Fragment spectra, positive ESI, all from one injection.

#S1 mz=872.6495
146.9830	22
184.0731	999
185.0744	56
667.5995	26
813.5725	65	C47H83NaO7P+ loss of C3H9N
815.5866	25
817.6089	35
870.6447	25
872.6399	56	precursor
Assignment: Composition C50H92NNaO7P+; not identified further. Class: Glycerophospholipids. Another ion of the same compound would help confirm this. RT = 594 s

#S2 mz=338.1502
135.0468	257	C8H6FN+•
136.0539	177
148.0552	999	C9H7FN+
149.0576	390
151.0658	391	C8H8FN2+
162.0718	348	C10H9FN+
163.0662	434	C9H8FN2+
165.0825	472	C9H10FN2+
169.0772	240	C8H10FN2O+
174.0570	234
177.0804	377
179.0961	184
189.0828	253	C11H10FN2+
190.0867	234
191.0974	690	C11H12FN2+
195.0914	504
197.1046	166
209.1063	208	C14H13N2+
235.1232	454	C13H16FN2O+
241.1000	224	C14H12FN3+•
296.1396	522	C14H19FN3O3+ loss of C2H2O
338.1504	353	precursor
Assignment: Composition C16H21FN3O4+; not identified further. Class: Oxazinanes. RT = 231 s

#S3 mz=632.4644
86.0971	84	C5H12N+
124.9976	59
173.1337	68
175.1505	63
184.0724	999	C5H15NO4P+
185.0919	125
236.1046	62	C9H19NO4P+
245.1562	74
264.2721	85
267.1934	69
268.2977	193
269.3008	62
284.2700	55
311.1484	89
314.1320	57
330.1922	77
475.3601	90
503.4038	64
505.2974	58
616.6312	85
629.5696	67
632.4689	167	precursor
Assignment: C34H67NO7P+; most likely C34H66NO7P as [M+H]+. No structure assigned. Class: Glycerophospholipids. RT = 561 s

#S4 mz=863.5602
123.1136	32
129.9302	33
184.0712	162
185.0772	30
186.0793	52
221.1981	35
263.2355	49	C18H31O+
267.2668	31
283.0138	33
315.1786	30
337.2703	61
340.2910	29
389.3067	39
511.3381	34
520.5112	30
600.8268	30
601.5156	171	C39H69O4+
602.5161	96
603.5323	999	C39H71O4+
604.5368	370
605.5464	355	C39H73O4+
606.5424	64
Assignment: C45H84O13P+; most likely C45H83O13P as [M+H]+. No structure assigned. Class: Glycerophospholipids. RT = 464 s

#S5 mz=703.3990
86.0994	75
110.0709	84	C5H8N3+
129.1017	103	C6H13N2O+
136.0751	102	C8H10NO+
159.0875	136	C5H11N4O2+
187.1091	96
197.1295	72
201.1241	296
215.1332	77
226.1507	91	C6H20N5O4+
229.1179	900	C10H17N2O4+
230.1209	161
263.0969	98	C8H15N4O6+
263.1373	999	C12H17N5O2+•
264.1422	114
305.1210	67
328.1869	624	C15H26N3O5+
329.1899	189
342.2104	70
376.2170	132	C15H30N5O6+
434.1713	79
441.2677	125
Assignment: C35H55N6O9+; most likely C35H54N6O9 as [M+H]+. No structure assigned. RT = 274 s

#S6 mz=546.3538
93.0693	27
104.0397	22
104.1080	167
118.1171	24
120.0854	40
135.1183	23
146.9792	23
148.0492	22
184.0331	23
184.0733	999	C5H15NO4P+
185.0730	25
186.0788	28
195.0027	45
258.1072	24
271.0833	22
339.2984	25
340.2968	34
459.2497	44	C23H40O7P+ loss of C5H13N
476.2082	26
528.3430	25
528.3672	31
546.3534	153	precursor
Assignment: C28H53NO7P+; most likely C28H52NO7P as [M+H]+. No structure assigned. Class: Glycerophospholipids. RT = 409 s

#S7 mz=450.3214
95.0854	218	C7H11+
119.0856	255	C9H11+
133.0998	223
135.1150	246
147.1151	342
149.1336	196
158.0802	266	C7H12NO3+
159.1160	372	C12H15+
161.1344	544
163.1111	219	C11H15O+
175.1477	255	C13H19+
177.1277	204	C12H17O+
201.1637	901	C15H21+
211.1476	197	C16H19+
213.1622	236
215.1800	396
243.1774	217
321.2575	628	C24H33+
322.2605	202
339.2661	999	C24H35O+
414.2977	562	C26H40NO3+ loss of 2 H2O
415.3028	329
Assignment: Level 3: C26H43NO5 | [M+H]+ | Glycoursodeoxycholic acid or isomer | CC(CCC(=O)NCC(=O)O)C1CCC2C3C(O)CC4CC(O)CCC4(C)C3CCC12C The spectrum does not separate it from glycodeoxycholic acid (CC(CCC(=O)NCC(=O)O)C1CCC2C3CCC4CC(O)CCC4(C)C3CC(O)C12C). Belongs to Steroids and steroid derivatives. RT = 337 s

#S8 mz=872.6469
91.0557	38
98.9844	44
141.0940	43
164.0855	41
165.1575	36
184.0722	999
253.1361	37
313.1553	39
441.2127	36
496.1974	38
670.6298	68	C48H80N+
689.5806	45
693.6218	52
811.5557	82
813.5671	131
814.5746	82
815.6029	134
816.6078	105
817.5956	140	C46H85NNaO7P+•
870.6339	85
870.6933	109
872.6446	211	precursor
Assignment: Composition C50H92NNaO7P+; not identified further. Class: Glycerophospholipids. Another ion of the same compound would help confirm this. RT = 689 s

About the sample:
Sample origin: Homo sapiens
Instrument: maXis
Material: sputum
Method: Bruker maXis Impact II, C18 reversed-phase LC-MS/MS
Clinical group: cystic fibrosis
Extract: ethyl acetate and methanol
Title: Longitudinal CF Sputum Samples
